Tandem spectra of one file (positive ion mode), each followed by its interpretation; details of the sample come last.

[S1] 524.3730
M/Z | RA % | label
86.0604 | 5 | C4H8NO+
86.0965 | 8 | C5H12N+
104.1070 | 81 | C5H14NO+
184.0726 | 100 | C5H15NO4P+
506.3593 | 15 | C26H53NO6P+ (loss of H2O)
524.3699 | 88 | C26H55NO7P+ (precursor)
Interpretation: Lipid: LPC 18:0 (C26H54NO7P, [M+H]+). The spectrum gives chain length, not branching or attachment site. Elutes at 3334 s.

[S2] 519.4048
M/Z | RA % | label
71.0488 | 15 | C4H7O+
81.0702 | 9 | C6H9+
83.0854 | 9 | C6H11+
95.0858 | 10 | C7H11+
97.1005 | 10 | C7H13+
99.0440 | 57 | C5H7O2+
117.0547 | 12 | C5H9O3+
123.1165 | 9 | C9H15+
184.0718 | 19 | C9H12O4+•
235.1683 | 15 | C15H23O2+
355.2605 | 9 | 
403.3560 | 53 | C27H47O2+
405.2993 | 10 | C25H41O4+
465.3705 | 36 | C32H49O2+ (loss of 3 H2O)
483.3833 | 14 | C32H51O3+ (loss of 2 H2O)
501.3928 | 100 | C32H53O4+ (loss of H2O)
502.3980 | 9 | 
519.3994 | 34 | C32H55O5+ (precursor)
Interpretation: Composition C32H55O5+; not identified further. Confidence 0.96. Elutes at 3348 s.

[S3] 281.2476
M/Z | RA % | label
41.0393 | 9 | C3H5+
43.0548 | 38 | C3H7+
55.0545 | 44 | C4H7+
57.0702 | 100 | C4H9+
67.0544 | 31 | C5H7+
69.0700 | 58 | C5H9+
71.0856 | 75 | C5H11+
81.0701 | 70 | C6H9+
83.0857 | 40 | C6H11+
85.1013 | 21 | C6H13+
93.0695 | 12 | C7H9+
95.0856 | 53 | C7H11+
97.1011 | 27 | C7H13+
107.0855 | 11 | C8H11+
109.1013 | 24 | C8H13+
123.1170 | 12 | C9H15+
133.1008 | 10 | C10H13+
147.1156 | 10 | C11H15+
Interpretation: Composition C18H33O2+; not identified further. Likely class: Fatty Acyls. Confidence 1.00. Elutes at 3349 s.
Ranked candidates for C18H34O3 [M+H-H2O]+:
0.30 10-Oxooctadecanoic acid, CCCCCCCCC(=O)CCCCCCCCC(=O)O
0.03 FA 18:1+1O, CCCCCCCCC1OC1CCCCCCCC(=O)O
0.67 other

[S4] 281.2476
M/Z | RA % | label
43.0546 | 35 | C3H7+
55.0546 | 38 | C4H7+
57.0700 | 100 | C4H9+
67.0547 | 28 | C5H7+
69.0699 | 54 | C5H9+
71.0859 | 72 | C5H11+
79.0549 | 11 | C6H7+
81.0699 | 53 | C6H9+
83.0858 | 36 | C6H11+
85.1013 | 19 | C6H13+
93.0696 | 16 | C7H9+
95.0854 | 57 | C7H11+
97.1011 | 25 | C7H13+
107.0855 | 11 | C8H11+
109.1014 | 21 | C8H13+
123.1164 | 15 | C9H15+
133.1009 | 16 | C10H13+
161.1315 | 9 | 
Interpretation: Composition C18H33O2+; not identified further. Likely class: Fatty Acyls. Confidence 1.00. Elutes at 3350 s.
Ranked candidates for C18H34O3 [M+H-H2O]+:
0.30 10-Oxooctadecanoic acid, CCCCCCCCC(=O)CCCCCCCCC(=O)O
0.03 FA 18:1+1O, CCCCCCCCC1OC1CCCCCCCC(=O)O
0.67 other

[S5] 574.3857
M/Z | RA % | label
86.0963 | 11 | C5H12N+
104.1071 | 100 | C5H14NO+
146.9812 | 5 | C2H5NaO4P+
515.3105 | 72 | C25H49NaO7P+ (loss of C3H9N)
516.3127 | 5 | 
574.3842 | 94 | C28H58NNaO7P+ (precursor)
Interpretation: Likely formula C28H58NO7P ([M+Na]+, ion C28H58NNaO7P+). Likely class: Glycerophospholipids. Confidence 0.99. Elutes at 3389 s.

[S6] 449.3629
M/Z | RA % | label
57.0695 | 12 | C4H9+
67.0539 | 17 | C5H7+
81.0699 | 13 | C6H9+
95.0845 | 13 | C7H11+
105.0691 | 10 | C8H9+
184.0730 | 11 | C9H12O4+•
189.1637 | 13 | C14H21+
251.1988 | 11 | C16H27O2+
305.2477 | 19 | C20H33O2+
307.2612 | 10 | C20H35O2+
333.2771 | 21 | C22H37O2+
389.3388 | 48 | C26H45O2+ (loss of C2H4O2)
395.3287 | 16 | C28H43O+ (loss of 3 H2O)
403.3564 | 70 | C27H47O2+ (loss of CH2O2)
413.3392 | 100 | C28H45O2+ (loss of 2 H2O)
414.3428 | 17 | 
431.3493 | 65 | C28H47O3+ (loss of H2O)
449.3613 | 99 | C28H49O4+ (precursor)
Interpretation: Best ion formula, uncertain: C28H49O4+. Confidence 0.85. Elutes at 3390 s.

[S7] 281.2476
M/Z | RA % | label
43.0548 | 47 | C3H7+
55.0546 | 81 | C4H7+
57.0703 | 100 | C4H9+
67.0545 | 36 | C5H7+
69.0701 | 85 | C5H9+
71.0856 | 86 | C5H11+
81.0702 | 68 | C6H9+
83.0855 | 64 | C6H11+
85.1012 | 27 | C6H13+
93.0700 | 18 | C7H9+
95.0854 | 77 | C7H11+
97.1009 | 52 | C7H13+
107.0853 | 15 | C8H11+
109.1013 | 35 | C8H13+
119.0855 | 14 | C9H11+
121.1008 | 17 | C9H13+
123.1175 | 19 | C9H15+
133.1009 | 14 | C10H13+
Interpretation: Composition C18H33O2+; not identified further. Likely class: Fatty Acyls. Confidence 1.00. Elutes at 3393 s.
Ranked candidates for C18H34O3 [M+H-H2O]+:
0.30 10-Oxooctadecanoic acid, CCCCCCCCC(=O)CCCCCCCCC(=O)O
0.03 FA 18:1+1O, CCCCCCCCC1OC1CCCCCCCC(=O)O
0.67 other

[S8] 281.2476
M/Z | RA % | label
43.0182 | 13 | C2H3O+
43.0545 | 38 | C3H7+
55.0546 | 71 | C4H7+
57.0699 | 100 | C4H9+
67.0544 | 48 | C5H7+
69.0698 | 87 | C5H9+
71.0854 | 63 | C5H11+
81.0698 | 73 | C6H9+
83.0855 | 71 | C6H11+
85.1011 | 14 | C6H13+
91.0542 | 15 | C7H7+
95.0852 | 82 | C7H11+
97.1007 | 55 | C7H13+
107.0846 | 27 | C8H11+
109.1012 | 34 | C8H13+
121.1002 | 13 | C9H13+
123.1170 | 23 | C9H15+
133.1010 | 16 | C10H13+
Interpretation: Composition C18H33O2+; not identified further. Likely class: Fatty Acyls. Confidence 1.00. Elutes at 3396 s.

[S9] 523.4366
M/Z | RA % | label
55.0548 | 11 | C4H7+
57.0705 | 17 | C4H9+
69.0705 | 15 | C5H9+
71.0865 | 15 | 
83.0860 | 14 | C6H11+
97.1015 | 16 | C7H13+
101.0600 | 52 | C5H9O2+
104.1072 | 21 | 
111.0444 | 100 | C6H7O2+
111.1172 | 12 | C8H15+
129.0549 | 55 | C6H9O3+
184.0723 | 28 | C9H12O4+•
225.1839 | 17 | C14H25O2+
459.4191 | 16 | C31H55O2+ (loss of CH2O2 + H2O)
469.4015 | 26 | C32H53O2+ (loss of 3 H2O)
487.4138 | 30 | C32H55O3+ (loss of 2 H2O)
505.4246 | 64 | C32H57O4+ (loss of H2O)
523.4346 | 27 | C32H59O5+ (precursor)
Interpretation: Best ion formula, uncertain: C32H59O5+. Confidence 0.69. Elutes at 3414 s.

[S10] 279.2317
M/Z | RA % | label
55.0541 | 10 | C4H7+
57.0695 | 9 | C4H9+
67.0545 | 91 | C5H7+
69.0696 | 23 | C5H9+
79.0544 | 8 | C6H7+
81.0699 | 100 | C6H9+
83.0856 | 9 | C6H11+
93.0702 | 8 | C7H9+
95.0853 | 84 | C7H11+
107.0843 | 9 | 
109.1012 | 21 | C8H13+
121.1007 | 8 | C9H13+
123.1172 | 14 | C9H15+
131.0849 | 6 | C10H11+
135.1152 | 5 | 
137.1315 | 9 | C10H17+
149.1315 | 6 | C11H17+
159.1156 | 5 | 
Interpretation: Composition C18H31O2+; not identified further. Likely class: Fatty Acyls. Confidence 1.00. Elutes at 3439 s.

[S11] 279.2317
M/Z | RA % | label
55.0541 | 11 | C4H7+
57.0699 | 9 | C4H9+
67.0544 | 100 | C5H7+
69.0700 | 27 | C5H9+
79.0538 | 15 | C6H7+
81.0700 | 93 | C6H9+
93.0701 | 11 | C7H9+
95.0854 | 80 | C7H11+
97.1013 | 7 | C7H13+
107.0851 | 14 | C8H11+
109.1011 | 34 | C8H13+
121.1007 | 10 | C9H13+
123.1167 | 13 | C9H15+
135.1170 | 13 | C10H15+
137.1320 | 9 | C10H17+
147.1162 | 7 | C11H15+
173.1320 | 7 | 
279.2305 | 8 | C18H31O2+ (precursor)
Interpretation: Composition C18H31O2+; not identified further. Likely class: Fatty Acyls. Confidence 1.00. Elutes at 3442 s.

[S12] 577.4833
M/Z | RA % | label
81.0701 | 28 | C6H9+
83.0863 | 18 | C6H11+
95.0853 | 17 | C7H11+
97.1011 | 16 | C7H13+
111.1168 | 20 | C8H15+
121.1010 | 29 | C9H13+
139.1117 | 47 | C9H15O+
185.1166 | 100 | C10H17O3+
245.2254 | 12 | C18H29+
263.2350 | 15 | 
279.2307 | 38 | C18H31O2+
357.3499 | 16 | C26H45+
375.3605 | 59 | C26H47O+
391.3559 | 32 | C26H47O2+
435.3462 | 27 | C27H47O4+
541.4586 | 18 | C36H61O3+ (loss of 2 H2O)
559.4709 | 97 | C36H63O4+ (loss of H2O)
577.4788 | 92 | C36H65O5+ (precursor)
Interpretation: Best ion formula, uncertain: C36H65O5+. Confidence 0.71. Elutes at 3450 s.

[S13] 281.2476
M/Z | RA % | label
43.0549 | 61 | C3H7+
55.0544 | 74 | C4H7+
57.0700 | 86 | C4H9+
67.0545 | 41 | C5H7+
69.0699 | 100 | C5H9+
71.0857 | 92 | C5H11+
79.0541 | 19 | C6H7+
81.0702 | 69 | C6H9+
83.0855 | 88 | C6H11+
85.1008 | 31 | C6H13+
95.0863 | 89 | C7H11+
97.1012 | 57 | C7H13+
107.0851 | 23 | C8H11+
109.1011 | 33 | C8H13+
119.0855 | 17 | C9H11+
121.0995 | 22 | 
123.1166 | 20 | C9H15+
135.1178 | 15 | 
Interpretation: Composition C18H33O2+; not identified further. Confidence 1.00. Elutes at 3450 s.

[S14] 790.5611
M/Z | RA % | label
184.0730 | 71 | C5H15NO4P+
690.4688 | 9 | C36H69NO9P+
772.5456 | 6 | C42H79NO9P+ (loss of H2O)
790.5598 | 100 | C42H81NO10P+ (precursor)
Interpretation: Likely formula C42H80NO10P ([M+H]+, ion C42H81NO10P+). Likely class: Glycerophospholipids. Confidence 0.91. Elutes at 3465 s.

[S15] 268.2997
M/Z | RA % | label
41.0390 | 4 | C3H5+
43.0546 | 18 | C3H7+
44.0499 | 3 | C2H6N+
55.0545 | 39 | C4H7+
57.0701 | 38 | C4H9+
69.0699 | 41 | C5H9+
71.0858 | 13 | C5H11+
81.0699 | 2 | C6H9+
83.0857 | 33 | C6H11+
85.1005 | 6 | C6H13+
97.1013 | 14 | C7H13+
268.2987 | 100 | C18H38N+ (precursor)
Interpretation: Composition C18H38N+; not identified further. Likely class: Harmala alkaloids. Confidence 1.00. Elutes at 3467 s.

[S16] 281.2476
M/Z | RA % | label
43.0546 | 50 | C3H7+
55.0545 | 54 | C4H7+
57.0700 | 100 | C4H9+
67.0544 | 44 | C5H7+
69.0699 | 85 | C5H9+
71.0855 | 70 | C5H11+
79.0541 | 19 | C6H7+
81.0700 | 78 | C6H9+
83.0856 | 58 | C6H11+
85.1012 | 24 | C6H13+
93.0697 | 15 | C7H9+
95.0851 | 62 | C7H11+
97.1011 | 34 | C7H13+
107.0851 | 13 | C8H11+
109.1012 | 30 | C8H13+
119.0854 | 11 | C9H11+
123.1168 | 13 | C9H15+
133.1009 | 12 | C10H13+
Interpretation: Composition C18H33O2+; not identified further. Likely class: Fatty Acyls. Confidence 1.00. Elutes at 3468 s.
Ranked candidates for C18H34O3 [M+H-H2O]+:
0.30 10-Oxooctadecanoic acid, CCCCCCCCC(=O)CCCCCCCCC(=O)O
0.03 FA 18:1+1O, CCCCCCCCC1OC1CCCCCCCC(=O)O
0.67 other

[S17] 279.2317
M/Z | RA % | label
55.0543 | 11 | C4H7+
57.0700 | 8 | C4H9+
67.0543 | 86 | C5H7+
69.0698 | 22 | C5H9+
79.0542 | 6 | C6H7+
81.0699 | 100 | C6H9+
83.0850 | 7 | C6H11+
93.0695 | 13 | C7H9+
95.0854 | 88 | C7H11+
107.0849 | 13 | C8H11+
109.1009 | 28 | C8H13+
121.1005 | 9 | C9H13+
123.1164 | 12 | C9H15+
131.0852 | 9 | C10H11+
137.1324 | 8 | C10H17+
149.1313 | 8 | C11H17+
173.1317 | 7 | 
279.2312 | 6 | C18H31O2+ (precursor)
Interpretation: Composition C18H31O2+; not identified further. Likely class: Fatty Acyls. Confidence 1.00. Elutes at 3474 s.

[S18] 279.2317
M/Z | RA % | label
43.0548 | 5 | C3H7+
55.0546 | 12 | C4H7+
57.0702 | 7 | C4H9+
67.0545 | 85 | C5H7+
69.0699 | 18 | C5H9+
79.0543 | 8 | C6H7+
81.0701 | 100 | C6H9+
83.0855 | 8 | C6H11+
93.0698 | 10 | C7H9+
95.0856 | 85 | C7H11+
107.0851 | 9 | C8H11+
109.1011 | 31 | C8H13+
121.1011 | 10 | C9H13+
123.1166 | 14 | C9H15+
135.1159 | 13 | C10H15+
137.1315 | 9 | C10H17+
149.1325 | 9 | C11H17+
279.2316 | 6 | C18H31O2+ (precursor)
Interpretation: Composition C18H31O2+; not identified further. Confidence 1.00. Elutes at 3476 s.

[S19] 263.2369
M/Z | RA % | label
57.0703 | 58 | C4H9+
67.0543 | 50 | C5H7+
81.0696 | 85 | C6H9+
83.0863 | 21 | C6H11+
93.0698 | 39 | C7H9+
95.0854 | 100 | C7H11+
105.0704 | 17 | C8H9+
109.1005 | 44 | C8H13+
119.0853 | 30 | C9H11+
121.1011 | 44 | C9H13+
123.1151 | 21 | 
133.1013 | 40 | C10H13+
135.1160 | 32 | C10H15+
161.1323 | 18 | C12H17+
163.1483 | 19 | C12H19+
175.1478 | 16 | C13H19+ (loss of C5H12O)
245.2243 | 28 | 
263.2360 | 23 | C18H31O+ (precursor)
Interpretation: Composition C18H31O+; not identified further. Confidence 1.00. Elutes at 3492 s.

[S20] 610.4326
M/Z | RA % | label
69.0701 | 8 | C5H9+
97.1018 | 9 | C7H13+
111.1158 | 11 | C8H15+
151.0749 | 100 | C9H11O2+
155.1051 | 8 | 
171.0995 | 7 | 
277.2153 | 19 | C18H29O2+
279.2303 | 40 | C18H31O2+
280.2353 | 7 | 
295.2251 | 14 | C18H31O3+
297.2384 | 10 | 
417.3713 | 99 | C28H49O2+
418.3740 | 7 | 
482.3734 | 7 | 
557.3832 | 16 | C34H53O6+ (loss of 2 H2O + NH3)
557.4511 | 18 | 
575.4633 | 14 | 
610.4274 | 10 | C34H60NO8+ (precursor)
Interpretation: Likely formula C34H56O8 ([M+NH4]+, ion C34H60NO8+). Likely class: Prenol lipids. Confidence 0.94. Elutes at 3493 s.
Ranked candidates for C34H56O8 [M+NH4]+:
0.13 Cc1c(OC2OC(C(=O)O)C(O)C(O)C2O)cc2c(c1C)OC(C)(CCCC(C)CCCC(C)CCCC(C)C)CC2 (in silico)
0.87 other

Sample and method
Source: Homo sapiens
MS platform: 6545 Q-TOF LC/MS
Study: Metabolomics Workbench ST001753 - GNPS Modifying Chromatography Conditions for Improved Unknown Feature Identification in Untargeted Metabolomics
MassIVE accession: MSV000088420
